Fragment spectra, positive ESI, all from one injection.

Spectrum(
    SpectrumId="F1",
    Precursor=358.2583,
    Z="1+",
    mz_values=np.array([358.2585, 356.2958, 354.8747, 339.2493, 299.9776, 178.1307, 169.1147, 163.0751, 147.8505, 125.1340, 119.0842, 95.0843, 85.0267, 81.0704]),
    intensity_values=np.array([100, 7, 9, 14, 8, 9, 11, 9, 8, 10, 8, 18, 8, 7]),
    assignment=["precursor", "", "", "", "", "", "", "C10H11O2+", "", "", "C9H11+", "C7H11+", "", "C6H9+"]
)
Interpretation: Level 3: CAR 12:1;O | C19H35NO5 | [M+H]+. Only the carbons, unsaturation and extra oxygens of the chain are known. Retention 246 s.

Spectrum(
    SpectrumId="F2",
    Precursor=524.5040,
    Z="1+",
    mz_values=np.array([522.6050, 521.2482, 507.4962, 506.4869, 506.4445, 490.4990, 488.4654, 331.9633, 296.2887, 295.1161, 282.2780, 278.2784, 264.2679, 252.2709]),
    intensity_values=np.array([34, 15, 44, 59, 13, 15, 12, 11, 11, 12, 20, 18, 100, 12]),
    assignment=["", "", "", "", "", "", "", "", "", "", "C18H36NO+", "", "C18H34N+", ""]
)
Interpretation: Fragments are those of a ceramide. Mass fits Cer 18:1;O2/15:0, C33H65NO3, as [M+H]+. Retention 563 s.

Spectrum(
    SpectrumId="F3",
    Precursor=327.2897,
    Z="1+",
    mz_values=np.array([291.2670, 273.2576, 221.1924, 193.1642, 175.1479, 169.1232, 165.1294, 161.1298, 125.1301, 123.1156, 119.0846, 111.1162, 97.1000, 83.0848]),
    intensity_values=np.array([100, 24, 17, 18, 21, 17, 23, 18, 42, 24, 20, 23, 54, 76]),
    assignment=["C20H35O+", "C20H33+", "", "", "C13H19+", "", "", "", "", "C9H15+", "C9H11+", "C8H15+", "C7H13+", "C6H11+"]
)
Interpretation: Composition C20H39O3+; not identified further. Retention 397 s.

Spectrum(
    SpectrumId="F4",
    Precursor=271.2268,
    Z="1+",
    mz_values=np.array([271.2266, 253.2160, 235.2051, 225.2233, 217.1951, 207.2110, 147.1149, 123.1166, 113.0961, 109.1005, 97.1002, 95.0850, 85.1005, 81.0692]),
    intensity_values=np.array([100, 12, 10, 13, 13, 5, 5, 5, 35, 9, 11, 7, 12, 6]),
    assignment=["precursor", "C16H29O2+", "C16H27O+", "", "C16H25+", "C15H27+", "", "C9H15+", "C7H13O+", "C8H13+", "C7H13+", "C7H11+", "C6H13+", "C6H9+"]
)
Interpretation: Ion C16H31O3+, likely [M+H]+ of C16H30O3; structure open. Retention 350 s.
Structure candidates for C16H30O3 [M+H]+, most likely first: 10-keto palmitic acid, CCCCCCC(=O)CCCCCCCCC(=O)O 0.27; none of these 0.73

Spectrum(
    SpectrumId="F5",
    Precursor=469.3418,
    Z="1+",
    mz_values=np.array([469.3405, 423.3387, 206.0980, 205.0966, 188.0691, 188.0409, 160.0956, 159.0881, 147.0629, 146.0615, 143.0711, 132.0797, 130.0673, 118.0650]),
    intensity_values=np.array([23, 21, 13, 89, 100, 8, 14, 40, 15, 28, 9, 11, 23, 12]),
    assignment=["", "", "", "C11H13N2O2+", "C11H10NO2+", "", "C7H14NO3+", "", "", "", "", "C9H10N+", "", "C8H8N+"]
)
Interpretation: Ion C29H45N2O3+, likely [M+H]+ of C29H44N2O3; structure open. Class: Carboxylic acids and derivatives. Retention 443 s.

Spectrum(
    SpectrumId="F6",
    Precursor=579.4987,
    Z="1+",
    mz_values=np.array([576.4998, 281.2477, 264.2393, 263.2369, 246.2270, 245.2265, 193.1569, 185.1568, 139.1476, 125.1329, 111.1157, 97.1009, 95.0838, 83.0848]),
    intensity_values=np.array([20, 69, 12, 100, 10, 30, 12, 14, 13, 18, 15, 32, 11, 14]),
    assignment=["", "", "", "C18H31O+", "", "C18H29+", "", "", "C10H19+", "C9H17+", "C8H15+", "C7H13+", "", "C6H11+"]
)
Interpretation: Ion C36H67O5+, likely [M+H]+ of C36H66O5; structure open. Class: Fatty Acyls. Retention 529 s.
Structure candidates for C36H66O5 [M+H]+, most likely first: CCCCCCC(O)CC=CCCCCCCCC(=O)OC(CC=CCCCCCCCC(=O)O)CCCCCC 0.22; CCCCCC=CCC(CCCCCCCCC(=O)O)OC(CC=CCCCCC)CCCCCCCCC(=O)O 0.05; 10-[(Z)-10-hydroxyoctadec-12-enoyl]oxyoctadec-12-enoic acid, CCCCCC=CCC(O)CCCCCCCCC(=O)OC(CC=CCCCCC)CCCCCCCCC(=O)O 0.05; CCCCCCC(CC=CCCCCCCCC(=O)O)OC(CC=CCCCCCCCC(=O)O)CCCCCC 0.04; none of these 0.64

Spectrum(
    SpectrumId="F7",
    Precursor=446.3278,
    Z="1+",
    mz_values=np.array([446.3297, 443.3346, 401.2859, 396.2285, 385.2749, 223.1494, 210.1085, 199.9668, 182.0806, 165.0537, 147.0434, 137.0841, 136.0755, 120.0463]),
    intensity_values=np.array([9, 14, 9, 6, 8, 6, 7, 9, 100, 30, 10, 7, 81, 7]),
    assignment=["precursor", "", "", "", "", "", "", "", "C9H12NO3+", "C9H9O3+", "C9H7O2+", "", "C8H10NO+", ""]
)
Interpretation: Composition C27H44NO4+; not identified further. Class: Carboxylic acids and derivatives. Retention 415 s.

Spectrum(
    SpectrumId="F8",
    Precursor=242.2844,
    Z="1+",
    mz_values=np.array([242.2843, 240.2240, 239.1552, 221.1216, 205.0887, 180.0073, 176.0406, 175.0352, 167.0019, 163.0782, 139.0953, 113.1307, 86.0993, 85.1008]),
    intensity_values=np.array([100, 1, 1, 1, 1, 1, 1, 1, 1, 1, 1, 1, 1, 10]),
    assignment=["precursor", "", "", "", "", "", "", "", "", "", "", "", "", "C6H13+"]
)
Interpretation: Composition C16H36N+; not identified further. Class: Organonitrogen compounds. Retention 355 s.

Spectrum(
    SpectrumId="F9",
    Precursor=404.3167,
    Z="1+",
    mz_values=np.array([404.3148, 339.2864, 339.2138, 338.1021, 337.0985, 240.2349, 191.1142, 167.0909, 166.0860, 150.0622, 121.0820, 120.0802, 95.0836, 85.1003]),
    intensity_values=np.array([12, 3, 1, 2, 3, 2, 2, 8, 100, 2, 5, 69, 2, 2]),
    assignment=["precursor", "", "", "", "", "", "", "", "C9H12NO2+", "", "", "C8H10N+", "", "C6H13+"]
)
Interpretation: Level 2: Phe-C16:0 | C25H41NO3 | [M+H]+ | CCCCCCCCCCCCCCCC(=O)NC(Cc1ccccc1)C(=O)O Could also be FA 16:0 amide of phenylalanine. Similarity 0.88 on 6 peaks. Retention 447 s.

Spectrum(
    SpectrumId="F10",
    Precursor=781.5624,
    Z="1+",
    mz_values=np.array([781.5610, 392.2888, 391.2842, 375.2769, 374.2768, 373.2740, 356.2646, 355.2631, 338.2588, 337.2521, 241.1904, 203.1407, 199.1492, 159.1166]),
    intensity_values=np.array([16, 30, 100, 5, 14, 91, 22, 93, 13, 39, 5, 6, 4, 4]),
    assignment=["precursor", "", "C24H39O4+", "", "", "", "", "C24H35O2+", "C24H34O+•", "C24H33O+", "", "", "", "C12H15+"]
)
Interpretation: Composition C48H77O8+; not identified further. Class: Steroids and steroid derivatives. Retention 294 s.

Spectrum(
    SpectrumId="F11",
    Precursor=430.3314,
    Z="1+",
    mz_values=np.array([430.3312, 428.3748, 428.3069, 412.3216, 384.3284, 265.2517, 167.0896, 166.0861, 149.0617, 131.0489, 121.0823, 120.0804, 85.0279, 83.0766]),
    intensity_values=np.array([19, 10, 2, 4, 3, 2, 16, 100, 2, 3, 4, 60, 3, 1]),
    assignment=["precursor", "", "", "", "", "", "", "C9H12NO2+", "", "", "", "C8H10N+", "", ""]
)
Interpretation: Ion C27H44NO3+, likely [M+H]+ of C27H43NO3; structure open. Class: Carboxylic acids and derivatives. Retention 457 s.

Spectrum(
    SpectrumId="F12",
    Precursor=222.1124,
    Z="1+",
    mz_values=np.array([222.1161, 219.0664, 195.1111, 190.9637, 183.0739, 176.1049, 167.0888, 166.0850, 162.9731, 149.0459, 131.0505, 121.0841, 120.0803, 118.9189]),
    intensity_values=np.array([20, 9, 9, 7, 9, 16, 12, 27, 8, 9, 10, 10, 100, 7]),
    assignment=["", "", "", "", "", "", "", "C9H12NO2+", "", "", "", "", "C8H10N+", ""]
)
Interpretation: Ion C12H16NO3+, likely [M+H]+ of C12H15NO3; structure open. Retention 173 s.
Structure candidates for C12H15NO3 [M+H]+, most likely first: 3-phenyl-2-(propanoylamino)propanoic acid, CCC(=O)NC(Cc1ccccc1)C(=O)O 0.31; none of these 0.69

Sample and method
Sample origin: Homo sapiens
Instrument: impact
Sample metadata: time: day 12; material: feces; method: C18 reverse phase, ESI positive, Maxis Impact HD; extract: ethanol-water (9:1); clinical group: healthy
Data set: Malawi Legume Study
